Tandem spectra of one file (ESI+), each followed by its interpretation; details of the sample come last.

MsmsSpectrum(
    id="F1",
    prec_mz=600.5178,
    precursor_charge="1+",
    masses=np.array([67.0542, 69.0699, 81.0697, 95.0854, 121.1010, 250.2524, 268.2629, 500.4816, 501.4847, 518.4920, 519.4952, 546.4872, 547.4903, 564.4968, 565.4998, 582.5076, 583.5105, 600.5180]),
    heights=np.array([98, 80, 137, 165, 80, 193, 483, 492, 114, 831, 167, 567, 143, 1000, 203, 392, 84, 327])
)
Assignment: Likely formula C35H69NO6 ([M+H]+, ion C35H70NO6+). Confidence 0.93. tR 7.3 min.
Peak assignments: 67.0542 C5H7+; 69.0699 C5H9+; 81.0697 C6H9+; 95.0854 C7H11+; 250.2524 C17H32N+; 268.2629 C17H34NO+; 500.4816 C34H62NO+; 518.4920 C34H64NO2+ (CH6O4 lost); 546.4872 C35H64NO3+ (3 H2O lost); 564.4968 C35H66NO4+ (2 H2O lost); 582.5076 C35H68NO5+ (H2O lost); 600.5180 C35H70NO6+ precursor

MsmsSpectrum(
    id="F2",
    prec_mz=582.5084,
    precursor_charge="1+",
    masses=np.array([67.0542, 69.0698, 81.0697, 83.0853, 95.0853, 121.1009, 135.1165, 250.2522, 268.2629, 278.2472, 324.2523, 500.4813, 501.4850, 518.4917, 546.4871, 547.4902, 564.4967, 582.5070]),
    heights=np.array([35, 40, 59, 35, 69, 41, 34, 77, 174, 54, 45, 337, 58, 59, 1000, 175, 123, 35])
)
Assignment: The ion is C35H68NO5+. Confidence 0.99. tR 7.3 min.
Peak assignments: 81.0697 C6H9+; 95.0853 C7H11+; 250.2522 C17H32N+; 268.2629 C17H34NO+; 278.2472 C18H32NO+; 324.2523 C19H34NO3+; 500.4813 C34H62NO+ (CH6O4 lost); 518.4917 C34H64NO2+ (CH2O2 + H2O lost); 546.4871 C35H64NO3+ (2 H2O lost); 564.4967 C35H66NO4+ (H2O lost); 582.5070 C35H68NO5+ precursor

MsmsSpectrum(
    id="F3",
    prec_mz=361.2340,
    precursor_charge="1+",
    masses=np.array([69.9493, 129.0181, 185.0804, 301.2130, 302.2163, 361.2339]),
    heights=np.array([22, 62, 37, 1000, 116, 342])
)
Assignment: Likely formula C20H34O4 ([M+Na]+, ion C20H34NaO4+). Confidence 0.97. tR 7.5 min.
Peak assignments: 129.0181 C5H5O4+; 301.2130 C18H30NaO2+ (C2H4O2 lost); 361.2339 C20H34NaO4+ precursor

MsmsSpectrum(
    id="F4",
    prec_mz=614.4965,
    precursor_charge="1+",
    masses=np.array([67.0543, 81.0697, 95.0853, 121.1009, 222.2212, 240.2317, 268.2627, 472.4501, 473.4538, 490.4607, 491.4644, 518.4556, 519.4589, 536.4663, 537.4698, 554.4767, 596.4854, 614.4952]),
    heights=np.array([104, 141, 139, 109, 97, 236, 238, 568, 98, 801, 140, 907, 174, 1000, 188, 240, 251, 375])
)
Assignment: Tentative composition C35H68NO7+. Another ion of the same compound would help confirm this. Confidence 0.74. tR 7.5 min.
Peak assignments: 67.0543 C5H7+; 81.0697 C6H9+; 95.0853 C7H11+; 222.2212 C15H28N+; 240.2317 C15H30NO+; 268.2627 C17H34NO+; 472.4501 C32H58NO+; 490.4607 C32H60NO2+; 518.4556 C33H60NO3+ (C2H8O4 lost); 536.4663 C33H62NO4+ (C2H6O3 lost); 554.4767 C33H64NO5+ (C2H4O2 lost); 596.4854 C35H66NO6+ (H2O lost); 614.4952 C35H68NO7+ precursor

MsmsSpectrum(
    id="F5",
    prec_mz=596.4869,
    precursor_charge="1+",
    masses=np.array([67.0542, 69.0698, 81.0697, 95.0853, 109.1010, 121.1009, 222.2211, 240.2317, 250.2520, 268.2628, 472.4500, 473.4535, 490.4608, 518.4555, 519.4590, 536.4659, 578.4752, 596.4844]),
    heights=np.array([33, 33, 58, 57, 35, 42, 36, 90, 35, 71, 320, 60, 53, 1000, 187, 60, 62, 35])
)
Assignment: The ion is C35H66NO6+. Confidence 0.97. Co-elutes with F4, which gives this ion as a fragment: possibly formed in the source. tR 7.5 min.
Peak assignments: 81.0697 C6H9+; 95.0853 C7H11+; 240.2317 C15H30NO+; 268.2628 C17H34NO+; 472.4500 C32H58NO+; 490.4608 C32H60NO2+; 518.4555 C33H60NO3+ (C2H6O3 lost); 536.4659 C33H62NO4+ (C2H4O2 lost); 578.4752 C35H64NO5+ (H2O lost); 596.4844 C35H66NO6+ precursor

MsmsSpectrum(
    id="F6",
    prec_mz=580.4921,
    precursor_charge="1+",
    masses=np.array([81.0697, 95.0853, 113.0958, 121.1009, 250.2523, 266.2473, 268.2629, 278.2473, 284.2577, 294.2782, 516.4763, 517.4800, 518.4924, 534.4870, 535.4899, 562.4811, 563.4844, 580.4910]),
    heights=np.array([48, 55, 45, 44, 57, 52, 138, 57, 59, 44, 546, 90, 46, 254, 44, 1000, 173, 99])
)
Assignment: The ion is C35H66NO5+. Confidence 1.00. tR 7.5 min.
Peak assignments: 81.0697 C6H9+; 95.0853 C7H11+; 113.0958 C7H13O+; 250.2523 C17H32N+; 266.2473 C17H32NO+; 268.2629 C17H34NO+; 278.2473 C18H32NO+; 284.2577 C17H34NO2+; 294.2782 C19H36NO+; 516.4763 C34H62NO2+ (CH2O2 + H2O lost); 518.4924 C34H64NO2+ (CH2O3 lost); 534.4870 C34H64NO3+ (CH2O2 lost); 562.4811 C35H64NO4+ (H2O lost); 580.4910 C35H66NO5+ precursor

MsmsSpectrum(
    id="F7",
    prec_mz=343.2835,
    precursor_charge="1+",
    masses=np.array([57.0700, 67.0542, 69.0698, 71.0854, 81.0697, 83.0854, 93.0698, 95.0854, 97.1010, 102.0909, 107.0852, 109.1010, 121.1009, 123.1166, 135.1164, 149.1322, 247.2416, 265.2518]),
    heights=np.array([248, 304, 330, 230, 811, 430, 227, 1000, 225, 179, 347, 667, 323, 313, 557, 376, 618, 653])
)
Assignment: C20H39O4+ fits the precursor and fragments; [M+H]+ of C20H38O4. Structure not assigned. tR 7.6 min.
Peak assignments: 57.0700 C4H9+; 67.0542 C5H7+; 69.0698 C5H9+; 71.0854 C5H11+; 81.0697 C6H9+; 83.0854 C6H11+; 93.0698 C7H9+; 95.0854 C7H11+; 97.1010 C7H13+; 107.0852 C8H11+; 109.1010 C8H13+; 123.1166 C9H15+; 135.1164 C10H15+; 149.1322 C11H17+; 247.2416 C18H31+ (C2H8O4 lost); 265.2518 C18H33O+ (C2H6O3 lost)

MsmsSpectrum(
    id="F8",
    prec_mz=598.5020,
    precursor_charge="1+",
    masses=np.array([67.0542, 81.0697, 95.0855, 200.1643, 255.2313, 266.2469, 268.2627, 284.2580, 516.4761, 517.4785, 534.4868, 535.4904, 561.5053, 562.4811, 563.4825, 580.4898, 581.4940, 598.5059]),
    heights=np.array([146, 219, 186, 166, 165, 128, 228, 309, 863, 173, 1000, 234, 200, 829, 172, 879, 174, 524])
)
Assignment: The ion is C35H68NO6+. Confidence 0.94. tR 7.7 min.
Peak assignments: 67.0542 C5H7+; 81.0697 C6H9+; 95.0855 C7H11+; 200.1643 C11H22NO2+; 255.2313 C16H31O2+; 266.2469 C17H32NO+; 268.2627 C17H34NO+; 284.2580 C17H34NO2+; 516.4761 C34H62NO2+ (CH6O4 lost); 534.4868 C34H64NO3+ (CH2O2 + H2O lost); 562.4811 C35H64NO4+ (2 H2O lost); 598.5059 C35H68NO6+ precursor

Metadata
Species: Alternaria
Instrument: Q Exactive
Study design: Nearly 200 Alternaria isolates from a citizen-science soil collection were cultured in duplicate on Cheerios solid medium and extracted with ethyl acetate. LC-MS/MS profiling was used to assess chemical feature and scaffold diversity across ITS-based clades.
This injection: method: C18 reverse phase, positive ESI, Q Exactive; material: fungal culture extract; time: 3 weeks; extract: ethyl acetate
Title: Chemical and Genetic Fungal Diversity
